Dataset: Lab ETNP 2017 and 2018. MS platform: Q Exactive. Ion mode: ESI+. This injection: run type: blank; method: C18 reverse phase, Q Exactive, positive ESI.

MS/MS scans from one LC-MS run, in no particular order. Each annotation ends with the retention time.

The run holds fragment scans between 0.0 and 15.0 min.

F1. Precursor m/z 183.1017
peakList = [(123.0805, 999, "C8H11O+ (loss of C2H4O2)"), (151.0755, 240, "C9H11O2+ (loss of CH4O)"), (183.1018, 202, "precursor"), (99.0441, 154, "C5H7O2+ (loss of C5H8O)"), (165.0912, 151, "C10H13O2+ (loss of H2O)"), (95.0856, 145, "C7H11+ (loss of C3H4O3)"), (105.0700, 145, "C8H9+ (loss of C2H6O3)"), (137.0962, 84, "C9H13O+ (loss of CH2O2)"), (113.9638, 78), (109.0649, 73, "C7H9O+ (loss of C3H6O2)"), (98.9843, 69), (133.0648, 62, "C9H9O+ (loss of CH6O2)"), (79.0545, 59, "C6H7+"), (119.0856, 55, "C9H11+ (loss of CH2O2 + H2O)"), (81.0701, 48, "C6H9+"), (165.1277, 44), (131.9744, 41), (141.0910, 37), (91.0543, 31)]
Identity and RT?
Composition C10H15O3+; not identified further. Confidence 1.00. Eluted at 6.65 min.

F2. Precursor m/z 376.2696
peakList = [(90.0551, 999, "C3H8NO2+"), (340.2488, 203, "C19H34NO4+ (loss of 2 H2O)"), (95.0856, 173, "C7H11+"), (109.1014, 160, "C8H13+"), (81.0702, 135, "C6H9+"), (251.2010, 127, "C16H27O2+"), (280.2274, 124, "C17H30NO2+ (loss of C2H8O4)"), (308.2228, 104, "C18H30NO3+ (loss of CH8O3)"), (322.2388, 88, "C19H32NO3+ (loss of 3 H2O)"), (358.1690, 73), (233.1904, 70, "C16H25O+"), (215.1799, 70, "C16H23+"), (93.0702, 70, "C7H9+"), (135.1169, 68, "C10H15+"), (149.1324, 68, "C11H17+"), (121.1014, 65, "C9H13+"), (107.0856, 58, "C8H11+"), (123.1168, 57, "C9H15+"), (265.2168, 46, "C17H29O2+"), (119.0858, 46, "C9H11+"), (133.1015, 43, "C10H13+"), (159.1172, 40, "C12H15+")]
Which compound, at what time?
Ion C19H38NO6+, likely [M+H]+ of C19H37NO6; structure open. Likely class: Carboxylic acids and derivatives. Confidence 0.98. Eluted at 6.83 min.

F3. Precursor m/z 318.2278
peakList = [(76.0396, 999, "C2H6NO2+"), (282.2067, 474, "C16H28NO3+ (loss of 2 H2O)"), (189.1640, 417, "C14H21+"), (207.1746, 280, "C14H23O+"), (95.0856, 231, "C7H11+"), (81.0701, 210, "C6H9+"), (109.1013, 204, "C8H13+"), (245.0729, 199), (219.0573, 182), (107.0856, 143, "C8H11+"), (133.1013, 138, "C10H13+"), (123.1168, 122, "C9H15+"), (147.1169, 103, "C11H15+"), (300.2166, 97, "C16H30NO4+ (loss of H2O)"), (119.0857, 78, "C9H11+"), (121.1013, 71, "C9H13+"), (93.0699, 67, "C7H9+"), (161.1328, 60, "C12H17+"), (83.0857, 51, "C6H11+"), (273.0677, 48), (236.2013, 46, "C15H26NO+ (loss of CH6O4)"), (105.0700, 40, "C8H9+")]
What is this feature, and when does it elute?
Ion C16H32NO5+, likely [M+H]+ of C16H31NO5; structure open. Likely class: Carboxylic acids and derivatives. Confidence 0.97. Eluted at 6.21 min.

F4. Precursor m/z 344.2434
peakList = [(76.0396, 999, "C2H6NO2+"), (251.2008, 879, "C16H27O2+ (loss of C2H7NO3)"), (95.0856, 792, "C7H11+"), (109.1013, 710, "C8H13+"), (81.0701, 599, "C6H9+"), (326.2330, 489, "C18H32NO4+ (loss of H2O)"), (233.1902, 430, "C16H25O+"), (280.2273, 305, "C17H30NO2+ (loss of CH2O2 + H2O)"), (121.1012, 302, "C9H13+"), (308.2224, 291, "C18H30NO3+ (loss of 2 H2O)"), (215.1798, 276, "C16H23+"), (135.1169, 243, "C10H15+"), (93.0700, 240, "C7H9+"), (107.0856, 232, "C8H11+"), (123.1169, 199, "C9H15+"), (133.1013, 190, "C10H13+"), (309.1334, 173), (145.1014, 157, "C11H13+"), (149.1326, 153, "C11H17+"), (159.1170, 146, "C12H15+"), (79.0544, 140, "C6H7+"), (147.1170, 124, "C11H15+")]
Identity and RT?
Ion C18H34NO5+, likely [M+H]+ of C18H33NO5; structure open. Likely class: Carboxylic acids and derivatives. Confidence 0.98. Eluted at 6.12 min.
Candidates for C18H33NO5 [M+H]+, with the chance of each: O=C(O)CNC(=O)CCCCCCCCC(=O)CCCCCCO (in silico): 9%; 16-(carboxymethylamino)-16-oxohexadecanoic acid, O=C(O)CCCCCCCCCCCCCCC(=O)NCC(=O)O (in silico): 3%; none of these: 88%

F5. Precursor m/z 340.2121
peakList = [(247.1695, 999, "C16H23O2+ (loss of C2H7NO3)"), (317.1133, 683), (93.0699, 497, "C7H9+"), (189.1123, 492, "C9H17O4+"), (323.1493, 467), (90.0550, 456, "C3H8NO2+"), (76.0396, 450, "C2H6NO2+"), (305.1388, 419), (265.1804, 371, "C16H25O3+ (loss of C2H5NO2)"), (125.0961, 370, "C8H13O+"), (191.1434, 360, "C13H19O+"), (95.0856, 350, "C7H11+"), (173.1326, 331, "C13H17+"), (277.1436, 294, "C16H21O4+ (loss of C2H9NO)"), (107.0856, 292, "C8H11+"), (81.0701, 273, "C6H9+"), (135.0805, 252, "C9H11O+"), (182.1177, 252, "C10H16NO2+"), (259.1332, 252, "C16H19O3+ (loss of C2H11NO2)"), (97.1013, 246, "C7H13+"), (109.0648, 245, "C7H9O+"), (119.0857, 228, "C9H11+")]
What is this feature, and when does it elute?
Composition C18H30NO5+; not identified further. Likely class: Carboxylic acids and derivatives. Confidence 0.94. Eluted at 6.70 min.

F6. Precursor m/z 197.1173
peakList = [(133.1013, 999, "C10H13+ (loss of CH2O2 + H2O)"), (151.1119, 428, "C10H15O+ (loss of CH2O2)"), (91.0543, 412, "C7H7+"), (109.1013, 408, "C8H13+ (loss of C3H4O3)"), (105.0700, 300, "C8H9+ (loss of C3H8O3)"), (107.0856, 267, "C8H11+ (loss of C3H6O3)"), (161.0963, 193, "C11H13O+ (loss of 2 H2O)"), (179.1069, 182, "C11H15O2+ (loss of H2O)"), (179.1261, 181), (81.0701, 178, "C6H9+"), (137.0962, 131, "C9H13O+ (loss of C2H4O2)"), (119.0856, 130, "C9H11+ (loss of C2H6O3)"), (93.0700, 127, "C7H9+"), (123.1169, 120, "C9H15+ (loss of C2H2O3)"), (169.1224, 113, "C10H17O2+ (loss of CO)"), (197.1174, 113, "precursor"), (143.0856, 109, "C11H11+ (loss of 3 H2O)"), (83.0494, 103, "C5H7O+"), (79.0545, 88, "C6H7+"), (95.0493, 84, "C6H7O+"), (111.0441, 84, "C6H7O2+ (loss of C5H10O)"), (109.0649, 66, "C7H9O+ (loss of C4H8O2)")]
Annotation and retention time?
Composition C11H17O3+; not identified further. Confidence 1.00. Eluted at 6.96 min.
Candidates for C11H16O3 [M+H]+, with the chance of each: Loliolide, CC1(C)CC(O)CC2(C)OC(=O)C=C12: 14%; 1-oxacyclododec-9-ene-2,12-dione, O=C1CC=CCCCCCCC(=O)O1: 4%; none of these: 82%

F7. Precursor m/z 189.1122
peakList = [(97.1013, 999, "C7H13+ (loss of C2H4O4)"), (125.0962, 941, "C8H13O+ (loss of CH2O2 + H2O)"), (189.1125, 352, "precursor"), (83.0857, 312, "C6H11+"), (107.0856, 228, "C8H11+ (loss of CH6O4)"), (81.0701, 87, "C6H9+"), (79.0545, 78, "C6H7+"), (135.0806, 77, "C9H11O+ (loss of 3 H2O)"), (143.1068, 55, "C8H15O2+ (loss of CH2O2)"), (171.1019, 53, "C9H15O3+ (loss of H2O)"), (153.0910, 53, "C9H13O2+ (loss of 2 H2O)"), (93.0701, 38, "C7H9+ (loss of C2H8O4)")]
Annotation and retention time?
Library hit: Azelaic acid; C9H16O4; [M+H]+; O=C(O)CCCCCCCC(=O)O. Compound class: Fatty Acyls. Eluted at 6.26 min.

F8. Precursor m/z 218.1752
peakList = [(104.0706, 999, "C4H10NO2+"), (218.1757, 291, "precursor"), (86.0965, 59, "C5H12N+"), (158.1177, 57, "C8H16NO2+ (loss of C3H8O)"), (114.1278, 36)]
What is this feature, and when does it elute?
Composition C11H24NO3+; not identified further. Confidence 0.99. Eluted at 6.38 min.

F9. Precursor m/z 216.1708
peakList = [(216.1710, 999, "precursor"), (156.1497, 829, "C8H18N3+ (loss of C2H4O2)"), (114.1278, 819, "C7H16N+"), (97.1013, 215, "C7H13+"), (157.1225, 186, "C9H17O2+ (loss of CH5N3)"), (156.1383, 145, "C9H18NO+ (loss of CH4N2O)"), (139.1230, 37, "C8H15N2+ (loss of C2H7NO2)"), (157.1340, 32)]
What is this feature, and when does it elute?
Composition C10H22N3O2+; not identified further. Likely class: Carboxylic acids and derivatives. Confidence 1.00. Eluted at 6.28 min.

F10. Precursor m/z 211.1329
peakList = [(95.0492, 999, "C6H7O+"), (149.0599, 619, "C9H9O2+ (loss of C3H10O)"), (105.0336, 466, "C7H5O+"), (211.1326, 252, "precursor"), (193.1222, 205, "C12H17O2+ (loss of H2O)"), (151.1119, 175, "C10H15O+ (loss of C2H4O2)"), (133.1012, 168, "C10H13+ (loss of C2H6O3)"), (135.0806, 126, "C9H11O+ (loss of C3H8O2)"), (97.0649, 125, "C6H9O+"), (91.0543, 121, "C7H7+"), (147.1170, 117, "C11H15+ (loss of CH2O2 + H2O)"), (105.0700, 113, "C8H9+"), (81.0701, 104, "C6H9+"), (109.0649, 104, "C7H9O+"), (175.1120, 95, "C12H15O+ (loss of 2 H2O)"), (107.0856, 84, "C8H11+"), (93.0700, 77, "C7H9+"), (165.1274, 75, "C11H17O+ (loss of CH2O2)"), (119.0856, 65, "C9H11+ (loss of C3H8O3)"), (79.0544, 62, "C6H7+"), (111.0441, 54, "C6H7O2+"), (83.0857, 54, "C6H11+")]
What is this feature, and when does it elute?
Composition C12H19O3+; not identified further. Confidence 1.00. Eluted at 6.68 min.

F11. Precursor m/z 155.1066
peakList = [(109.1012, 999, "C8H13+ (loss of CH2O2)"), (81.0701, 322, "C6H9+ (loss of C3H6O2)"), (155.1067, 122, "precursor"), (83.0857, 113, "C6H11+ (loss of C3H4O2)"), (95.0856, 107, "C7H11+ (loss of C2H4O2)"), (91.0543, 98, "C7H7+ (loss of C2H8O2)"), (99.0441, 87, "C5H7O2+ (loss of C4H8)"), (111.0805, 84, "C7H11O+ (loss of C2H4O)"), (107.0855, 52, "C8H11+ (loss of CH4O2)"), (113.9638, 52), (85.0649, 51, "C5H9O+ (loss of C4H6O)"), (93.0699, 50, "C7H9+ (loss of C2H6O2)"), (137.0961, 46, "C9H13O+ (loss of H2O)"), (79.0544, 41, "C6H7+ (loss of C3H8O2)"), (119.0856, 36)]
Annotation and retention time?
Ion C9H15O2+, likely [M+H]+ of C9H14O2; structure open. Confidence 0.91. Eluted at 6.73 min.
